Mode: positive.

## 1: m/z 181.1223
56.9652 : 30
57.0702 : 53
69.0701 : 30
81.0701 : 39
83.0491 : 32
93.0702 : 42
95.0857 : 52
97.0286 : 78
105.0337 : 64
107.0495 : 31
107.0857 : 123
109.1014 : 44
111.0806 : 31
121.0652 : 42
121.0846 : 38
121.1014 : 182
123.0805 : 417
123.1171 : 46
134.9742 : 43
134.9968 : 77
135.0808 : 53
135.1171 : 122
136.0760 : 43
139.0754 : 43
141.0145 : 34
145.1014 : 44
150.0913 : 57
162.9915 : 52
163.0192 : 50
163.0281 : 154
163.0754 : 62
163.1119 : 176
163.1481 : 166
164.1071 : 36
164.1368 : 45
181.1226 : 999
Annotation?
Ion formula C11H17O2+; adduct and structure open. Retention time: 6.3 min.
Candidates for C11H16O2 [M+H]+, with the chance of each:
- 0.09 Dihydroactinidiolide, CC1(C)CCCC2(C)OC(=O)C=C12
- 0.04 CC1=C(C)C2(C)CC(=O)OC2(C)C1
- 0.87 not listed
Annotated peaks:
- 57.0702 C4H9+
- 69.0701 C5H9+
- 81.0701 C6H9+
- 83.0491 C5H7O+ loss of C6H10O
- 93.0702 C7H9+ loss of C4H8O2
- 95.0857 C7H11+ loss of C4H6O2
- 97.0286 C5H5O2+ loss of C6H12
- 107.0495 C7H7O+ loss of C4H10O
- 107.0857 C8H11+ loss of C3H6O2
- 109.1014 C8H13+ loss of C3H4O2
- 111.0806 C7H11O+ loss of C4H6O
- 121.0652 C8H9O+ loss of C3H8O
- 123.0805 C8H11O+ loss of C3H6O
- 123.1171 C9H15+ loss of C2H2O2
- 135.0808 C9H11O+ loss of C2H6O
- 135.1171 C10H15+ loss of CH2O2
- 139.0754 C8H11O2+ loss of C3H6
- 145.1014 C11H13+ loss of 2 H2O
- 163.1119 C11H15O+ loss of H2O
- 181.1226 precursor

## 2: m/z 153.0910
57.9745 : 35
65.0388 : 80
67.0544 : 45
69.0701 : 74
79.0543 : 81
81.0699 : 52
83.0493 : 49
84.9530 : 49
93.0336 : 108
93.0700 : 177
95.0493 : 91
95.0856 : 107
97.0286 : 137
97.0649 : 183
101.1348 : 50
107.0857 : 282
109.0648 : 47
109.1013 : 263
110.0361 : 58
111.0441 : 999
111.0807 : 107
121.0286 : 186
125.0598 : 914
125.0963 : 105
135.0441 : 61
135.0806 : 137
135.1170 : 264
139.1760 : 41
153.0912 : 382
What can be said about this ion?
Ion formula C9H13O2+; adduct and structure open. Retention time: 5.6 min.
Annotated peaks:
- 65.0388 C5H5+ loss of C4H8O2
- 67.0544 C5H7+ loss of C4H6O2
- 69.0701 C5H9+ loss of C4H4O2
- 79.0543 C6H7+ loss of C3H6O2
- 81.0699 C6H9+ loss of C3H4O2
- 83.0493 C5H7O+ loss of C4H6O
- 93.0336 C6H5O+ loss of C3H8O
- 93.0700 C7H9+ loss of C2H4O2
- 95.0493 C6H7O+ loss of C3H6O
- 95.0856 C7H11+ loss of C2H2O2
- 97.0286 C5H5O2+ loss of C4H8
- 97.0649 C6H9O+ loss of C3H4O
- 107.0857 C8H11+ loss of CH2O2
- 109.0648 C7H9O+ loss of C2H4O
- 109.1013 C8H13+ loss of CO2
- 111.0441 C6H7O2+ loss of C3H6
- 111.0807 C7H11O+ loss of C2H2O
- 125.0598 C7H9O2+ loss of C2H4
- 125.0963 C8H13O+ loss of CO
- 135.0806 C9H11O+ loss of H2O
- 153.0912 precursor

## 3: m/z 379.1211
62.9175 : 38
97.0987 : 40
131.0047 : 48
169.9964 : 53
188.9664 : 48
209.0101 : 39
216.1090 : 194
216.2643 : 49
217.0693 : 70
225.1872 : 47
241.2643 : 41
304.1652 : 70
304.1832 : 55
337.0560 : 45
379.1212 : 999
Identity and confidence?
No annotation. Retention time: 5.6 min.

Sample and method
Listed for the study as a whole: Synechococcus, environmental samples
Mass spectrometer: Q Exactive HF
Preparation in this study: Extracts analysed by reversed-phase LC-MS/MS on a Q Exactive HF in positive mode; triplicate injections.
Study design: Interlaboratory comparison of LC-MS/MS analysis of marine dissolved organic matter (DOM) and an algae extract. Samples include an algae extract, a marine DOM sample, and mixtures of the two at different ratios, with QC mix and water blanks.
Method: positive mode LC-MS/MS, Q Exactive HF
Material: algae extract
Project: DOM Interlab-LCMS 2021 - Lab24
Repository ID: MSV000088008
